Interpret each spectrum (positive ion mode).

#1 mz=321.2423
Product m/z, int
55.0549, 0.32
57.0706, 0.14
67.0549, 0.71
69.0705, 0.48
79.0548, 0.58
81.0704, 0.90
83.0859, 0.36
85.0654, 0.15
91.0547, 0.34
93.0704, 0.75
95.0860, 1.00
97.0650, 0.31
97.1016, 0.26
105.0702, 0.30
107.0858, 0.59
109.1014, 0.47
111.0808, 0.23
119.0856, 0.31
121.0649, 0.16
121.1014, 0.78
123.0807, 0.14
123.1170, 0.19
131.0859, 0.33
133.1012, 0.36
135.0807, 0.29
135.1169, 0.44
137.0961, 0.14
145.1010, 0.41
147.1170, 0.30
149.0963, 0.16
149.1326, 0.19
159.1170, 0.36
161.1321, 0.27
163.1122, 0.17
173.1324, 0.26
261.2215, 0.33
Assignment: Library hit: 5-(1,2,4a,5-tetramethyl-7-oxo-3,4,8,8a-tetrahydro-2H-naphthalen-1-yl)-3-methylpentanoic acid; C20H32O3; [M+H]+; CC1=CC(=O)CC2C1(C)CCC(C)C2(C)CCC(C)CC(=O)O. Retention time: 6.0 min.
Annotated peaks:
173.1324 C13H17+
163.1122 C11H15O+
161.1321 C12H17+
159.1170 C12H15+
149.1326 C11H17+
149.0963 C10H13O+
147.1170 C11H15+
145.1010 C11H13+
137.0961 C9H13O+
135.1169 C10H15+
135.0807 C9H11O+
133.1012 C10H13+
131.0859 C10H11+
123.1170 C9H15+
123.0807 C8H11O+
121.0649 C8H9O+
119.0856 C9H11+
111.0808 C7H11O+
109.1014 C8H13+
107.0858 C8H11+
105.0702 C8H9+
97.1016 C7H13+
97.0650 C6H9O+
95.0860 C7H11+
93.0704 C7H9+
91.0547 C7H7+
85.0654 C5H9O+
83.0859 C6H11+
81.0704 C6H9+
79.0548 C6H7+
69.0705 C5H9+
67.0549 C5H7+
57.0706 C4H9+
55.0549 C4H7+

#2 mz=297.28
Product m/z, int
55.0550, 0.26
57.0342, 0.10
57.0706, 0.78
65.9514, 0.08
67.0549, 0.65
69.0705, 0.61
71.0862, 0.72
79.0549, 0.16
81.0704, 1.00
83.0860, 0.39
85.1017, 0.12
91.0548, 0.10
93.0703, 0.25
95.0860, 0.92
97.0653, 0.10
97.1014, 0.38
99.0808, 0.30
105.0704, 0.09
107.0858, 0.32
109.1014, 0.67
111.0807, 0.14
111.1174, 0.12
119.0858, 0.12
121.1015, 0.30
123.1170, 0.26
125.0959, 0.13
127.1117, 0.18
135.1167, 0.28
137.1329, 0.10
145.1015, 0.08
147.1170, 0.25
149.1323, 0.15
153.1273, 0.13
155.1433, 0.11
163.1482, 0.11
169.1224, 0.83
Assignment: Tentative: FA 18:1 methyl ester (C19H36O2, [M+H]+). Retention time: 6.2 min.
Annotated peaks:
149.1323 C11H17+
147.1170 C11H15+
137.1329 C10H17+
135.1167 C10H15+
125.0959 C8H13O+
123.1170 C9H15+
119.0858 C9H11+
111.0807 C7H11O+
109.1014 C8H13+
107.0858 C8H11+
105.0704 C8H9+
99.0808 C6H11O+
97.1014 C7H13+
97.0653 C6H9O+
95.0860 C7H11+
93.0703 C7H9+
91.0548 C7H7+
85.1017 C6H13+
83.0860 C6H11+
81.0704 C6H9+
79.0549 C6H7+
71.0862 C5H11+
69.0705 C5H9+
67.0549 C5H7+
57.0706 C4H9+

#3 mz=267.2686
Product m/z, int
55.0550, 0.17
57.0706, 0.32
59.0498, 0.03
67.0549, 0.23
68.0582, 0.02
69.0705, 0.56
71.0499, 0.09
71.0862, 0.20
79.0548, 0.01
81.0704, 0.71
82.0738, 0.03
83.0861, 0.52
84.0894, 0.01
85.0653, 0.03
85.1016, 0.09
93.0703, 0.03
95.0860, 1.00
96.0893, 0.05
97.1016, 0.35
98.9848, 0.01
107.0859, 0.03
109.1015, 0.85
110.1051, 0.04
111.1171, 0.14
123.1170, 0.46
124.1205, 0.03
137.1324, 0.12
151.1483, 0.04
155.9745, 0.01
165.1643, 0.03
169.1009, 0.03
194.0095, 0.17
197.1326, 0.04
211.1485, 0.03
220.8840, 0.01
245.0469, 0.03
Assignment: Lipid FOH 18:2 (C18H34O, [M+H]+), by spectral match. (fatty alcohol). Retention time: 6.2 min.
Annotated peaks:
137.1324 C10H17+
123.1170 C9H15+
111.1171 C8H15+
109.1015 C8H13+
97.1016 C7H13+
95.0860 C7H11+
85.1016 C6H13+
83.0861 C6H11+
81.0704 C6H9+
71.0862 C5H11+
71.0499 C4H7O+
69.0705 C5H9+
67.0549 C5H7+
57.0706 C4H9+
55.0550 C4H7+

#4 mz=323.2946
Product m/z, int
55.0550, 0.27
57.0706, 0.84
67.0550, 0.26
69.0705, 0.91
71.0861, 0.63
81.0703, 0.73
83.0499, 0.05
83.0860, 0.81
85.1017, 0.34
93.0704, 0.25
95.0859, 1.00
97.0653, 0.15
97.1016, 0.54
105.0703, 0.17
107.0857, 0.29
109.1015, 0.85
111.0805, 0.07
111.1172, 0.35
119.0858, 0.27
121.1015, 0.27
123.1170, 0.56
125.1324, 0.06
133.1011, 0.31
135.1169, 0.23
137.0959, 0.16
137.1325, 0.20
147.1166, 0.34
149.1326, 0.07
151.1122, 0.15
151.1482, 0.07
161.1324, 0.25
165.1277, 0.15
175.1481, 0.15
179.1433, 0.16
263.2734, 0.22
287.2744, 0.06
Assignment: Level 3: C21H38O2 | [M+H]+ | FA 20:2 methyl ester or isomer. Double-bond position and branching are not determined. Class: fatty acid ester. Retention time: 6.4 min.
Annotated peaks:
161.1324 C12H17+
147.1166 C11H15+
135.1169 C10H15+
133.1011 C10H13+
123.1170 C9H15+
119.0858 C9H11+
111.1172 C8H15+
111.0805 C7H11O+
109.1015 C8H13+
107.0857 C8H11+
105.0703 C8H9+
97.1016 C7H13+
97.0653 C6H9O+
95.0859 C7H11+
93.0704 C7H9+
85.1017 C6H13+
83.0860 C6H11+
81.0703 C6H9+
71.0861 C5H11+
69.0705 C5H9+
67.0550 C5H7+
57.0706 C4H9+

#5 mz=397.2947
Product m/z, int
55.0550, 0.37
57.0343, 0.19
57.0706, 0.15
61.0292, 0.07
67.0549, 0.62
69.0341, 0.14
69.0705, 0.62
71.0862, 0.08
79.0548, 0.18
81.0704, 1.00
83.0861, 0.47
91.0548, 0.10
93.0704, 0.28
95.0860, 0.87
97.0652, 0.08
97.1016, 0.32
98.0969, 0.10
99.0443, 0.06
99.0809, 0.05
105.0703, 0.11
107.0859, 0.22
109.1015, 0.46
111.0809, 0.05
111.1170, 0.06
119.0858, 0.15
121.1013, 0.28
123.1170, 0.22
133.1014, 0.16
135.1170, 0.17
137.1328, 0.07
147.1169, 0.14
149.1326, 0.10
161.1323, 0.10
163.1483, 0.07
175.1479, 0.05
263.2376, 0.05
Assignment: Tentative: Radiclonic acid (C23H40O5, [M+H]+), CCC(C)CC(C)CC(CO)CC(C)C=C(C)C=C(CC(C)C(=O)O)C(=O)O, or a close isomer. Chain, branch and double-bond positions are not determined. Retention time: 6.4 min.
Annotated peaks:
147.1169 C11H15+
135.1170 C10H15+
133.1014 C10H13+
123.1170 C9H15+
119.0858 C9H11+
109.1015 C8H13+
107.0859 C8H11+
105.0703 C8H9+
97.1016 C7H13+
95.0860 C7H11+
93.0704 C7H9+
91.0548 C7H7+
83.0861 C6H11+
81.0704 C6H9+
79.0548 C6H7+
71.0862 C5H11+
69.0705 C5H9+
69.0341 C4H5O+
67.0549 C5H7+
57.0706 C4H9+
55.0550 C4H7+

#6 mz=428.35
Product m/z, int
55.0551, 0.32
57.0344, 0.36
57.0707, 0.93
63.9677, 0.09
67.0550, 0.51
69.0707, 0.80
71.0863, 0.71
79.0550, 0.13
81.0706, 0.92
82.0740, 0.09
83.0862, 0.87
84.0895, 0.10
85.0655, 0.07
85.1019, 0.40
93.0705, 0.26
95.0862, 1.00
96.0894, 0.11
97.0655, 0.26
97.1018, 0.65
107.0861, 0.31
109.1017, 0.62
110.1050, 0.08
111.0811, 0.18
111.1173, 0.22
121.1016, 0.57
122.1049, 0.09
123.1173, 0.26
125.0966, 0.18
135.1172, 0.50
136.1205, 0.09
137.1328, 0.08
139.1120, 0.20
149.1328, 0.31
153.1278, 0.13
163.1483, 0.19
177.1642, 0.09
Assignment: Tentative: FA 20:2 amide of tyramine (C28H45NO2, [M+H]+). (N-acyl amide). Retention time: 7.0 min.
Annotated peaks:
163.1483 C12H19+
149.1328 C11H17+
137.1328 C10H17+
135.1172 C10H15+
123.1173 C9H15+
111.1173 C8H15+
109.1017 C8H13+
107.0861 C8H11+
97.1018 C7H13+
95.0862 C7H11+
93.0705 C7H9+
85.1019 C6H13+
83.0862 C6H11+
81.0706 C6H9+
71.0863 C5H11+
69.0707 C5H9+
67.0550 C5H7+
57.0707 C4H9+
55.0551 C4H7+

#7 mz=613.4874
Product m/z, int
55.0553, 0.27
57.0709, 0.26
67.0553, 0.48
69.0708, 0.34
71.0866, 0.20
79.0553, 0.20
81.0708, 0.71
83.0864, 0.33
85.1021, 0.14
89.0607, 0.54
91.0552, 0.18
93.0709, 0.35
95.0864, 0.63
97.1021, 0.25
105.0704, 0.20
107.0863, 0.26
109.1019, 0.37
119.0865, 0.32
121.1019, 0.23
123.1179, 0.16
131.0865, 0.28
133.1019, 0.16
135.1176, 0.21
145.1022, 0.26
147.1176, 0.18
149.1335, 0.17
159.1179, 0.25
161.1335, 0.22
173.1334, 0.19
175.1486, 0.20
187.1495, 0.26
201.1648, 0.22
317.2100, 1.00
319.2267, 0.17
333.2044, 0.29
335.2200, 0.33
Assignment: Ion C39H65O5+; neutral C39H64O5, RDBE 8; structure open. Retention time: 7.9 min.
Annotated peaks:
319.2267 C20H31O3+
317.2100 C20H29O3+
201.1648 C15H21+
187.1495 C14H19+
175.1486 C13H19+
173.1334 C13H17+
161.1335 C12H17+
159.1179 C12H15+
149.1335 C11H17+
147.1176 C11H15+
145.1022 C11H13+
135.1176 C10H15+
133.1019 C10H13+
131.0865 C10H11+
123.1179 C9H15+
119.0865 C9H11+
109.1019 C8H13+
107.0863 C8H11+
105.0704 C8H9+
97.1021 C7H13+
95.0864 C7H11+
93.0709 C7H9+
91.0552 C7H7+
85.1021 C6H13+
83.0864 C6H11+
81.0708 C6H9+
79.0553 C6H7+
71.0866 C5H11+
69.0708 C5H9+
67.0553 C5H7+
57.0709 C4H9+
55.0553 C4H7+

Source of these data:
Source: Euphorbiaceae
Acquired on: Q-Exactive Plus
Preparation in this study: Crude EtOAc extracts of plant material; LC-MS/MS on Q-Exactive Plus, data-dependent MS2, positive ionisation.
Setting: New Caledonia
Method: Q-Exactive Plus, ddMS2, positive mode
Extract: ethyl acetate
Material: plant crude extract
Data set: New Caledonian Euphorbiaceae part2
